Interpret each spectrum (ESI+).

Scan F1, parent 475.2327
above 40% of base peak: 171.1170 [C13H15+]
10-40%: 172.1204	253.1953 [C19H25+]	299.2004 [C20H27O2+]
below 10%: 73.0287	85.0285 [C4H5O2+]	97.0649	109.1014	131.0858 [C10H11+]	145.1013 [C11H13+]	147.1170 [C11H15+]	157.1013 [C12H13+]	183.1169 [C14H15+]	300.2040
Result: Ion C26H35O8+, likely [M+H]+ of C26H34O8; structure open. Estimated probability 0.90. RT 232 s.

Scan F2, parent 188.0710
above 40% of base peak: 109.0650	146.0603 [C9H8NO+ (C2H2O lost)]
10-40%: 81.0700	111.0442 [C6H7O2+ (C5H3N lost)]	118.0652 [C8H8N+ (C3H2O2 lost)]	123.0808	144.0811 [C10H10N+ (CO2 lost)]	147.0637	188.0710 [C11H10NO2+ precursor]
below 10%: 72.0810	110.0684	111.0805	127.0758	169.0858
Result: Ion formula probably C11H10NO2+. Estimated probability 0.81. RT 71 s.

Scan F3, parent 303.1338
above 40% of base peak: 195.0921 [C13H11N2+]	285.1234 [C16H17N2O3+ (H2O lost)]	303.1329 [C16H19N2O4+ precursor]
10-40%: 70.0655 [C4H8N+]	72.0811 [C4H10N+]	86.0966 [C5H12N+]	90.9766	101.0598 [C5H9O2+]	127.0757 [C7H11O2+]	165.0913 [C10H13O2+]	169.0862 [C9H13O3+]	185.1174	251.1282	286.1269
Result: Ion formula probably C16H19N2O4+. Estimated probability 0.55. RT 133 s.

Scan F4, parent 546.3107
above 40% of base peak: 156.0327 [C3H10NO4S+]
10-40%: 91.8893	126.0221 [C2H8NO3S+]	138.0223 [C3H8NO3S+]	147.0444 [C9H7O2+]	159.1169 [C12H15+]	197.0814 [C10H13O4+]	199.1485 [C15H19+]	209.1329 [C16H17+]	227.1430 [C16H19O+]	319.2424 [C24H31+]	337.2527 [C24H33O+]	492.2787 [C27H42NO5S+ (3 H2O lost)]
below 10%: 107.0857 [C8H11+]
Result: Ion C27H48NO8S+, likely [M+H]+ of C27H47NO8S; structure open. Estimated probability 0.93. RT 215 s.
Candidates for C27H47NO8S [M+H]+, with the chance of each: CC(CCC(=O)NC(CO)CS(=O)(=O)O)C1CCC2C3C(O)CC4CC(O)CCC4(C)C3CC(O)C12C (0.45) | CC(CCC(=O)NCC(O)CS(=O)(=O)O)C1CCC2C3C(O)CC4CC(O)CCC4(C)C3CC(O)C12C (in silico) (0.07) | something else (0.48)

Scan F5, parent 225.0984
above 40% of base peak: 137.0461 [C5H5N4O+ (C4H8O2 lost)]	193.0725 [C8H9N4O2+ (CH4O lost)]	225.0982 [C9H13N4O3+ precursor]
10-40%: 70.0654 [C4H8N+]	71.0494 [C4H7O+]	72.0811 [C4H10N+]	84.0809 [C5H10N+]	100.1121	112.1122	150.1028 [C8H12N3+ (CHNO3 lost)]	178.0727	181.0974	194.0760	209.0924
Result: Ion C9H13N4O3+, likely [M+H]+ of C9H12N4O3; structure open. Likely class: Imidazopyrimidines. Estimated probability 0.94. RT 29 s.

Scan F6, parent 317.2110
above 40% of base peak: 317.2109 [C20H29O3+ precursor]
10-40%: 90.9767	95.0857 [C7H11+]	123.1169 [C9H15+]	175.1118 [C12H15O+]	271.2054 [C19H27O+ (CH2O2 lost)]
below 10%: 59.0650	62.9715	99.0445 [C5H7O2+]	160.8740	173.8222	207.2139	279.2963
Result: The ion is C20H29O3+. Estimated probability 0.98. RT 313 s.

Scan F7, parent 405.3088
above 40% of base peak: 405.3092 [C22H42N2NaO3+ precursor]
10-40%: 97.0649 [C6H9O+]	123.0805 [C8H11O+]
below 10%: 69.0702 [C5H9+]	80.9480	93.0702 [C7H9+]	95.0856 [C7H11+]	99.0443 [C5H7O2+]	101.0598 [C5H9O2+]	109.1012 [C8H13+]	113.0600 [C6H9O2+]	115.0757 [C6H11O2+]	307.3315	394.6899
Result: Ion C22H42N2NaO3+, likely [M+Na]+ of C22H42N2O3; structure open. This ion alone may not settle the call. Estimated probability 0.92. RT 236 s.

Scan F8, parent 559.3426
above 40% of base peak: 126.0222 [C2H8NO3S+]	253.1950 [C19H25+]
10-40%: 55.0549	83.0856 [C6H11+]	145.1018 [C11H13+]	159.1172 [C12H15+]	234.0797	254.1985	271.2061 [C19H27O+]	307.2425	363.2685	488.2842	506.2952
below 10%: 171.1172 [C13H15+]
Result: Level 3: related to the [M+NH4]+ ion of (((3a,7a,12a)-3,7,12-trihydroxy-24-oxocholan-22-en-24-yl)amino)ethanesulfonic acid, CC(C=CC(=O)NCCS(=O)(=O)O)C1CCC2C3C(O)CC4CC(O)CCC4(C)C3CC(O)C12C, with +C2H4 (+28.0313 Da). So [M+NH4]+ of C28H47NO7S. The scaffold is a hypothesis. RT 234 s.

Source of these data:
Species: Mus musculus
Acquired on: Q Exactive
Run details: material: feces; treatment: mono-colonized with Lactobacillus reuteri
Dataset: Mono-Colonized GF Reporter Mice
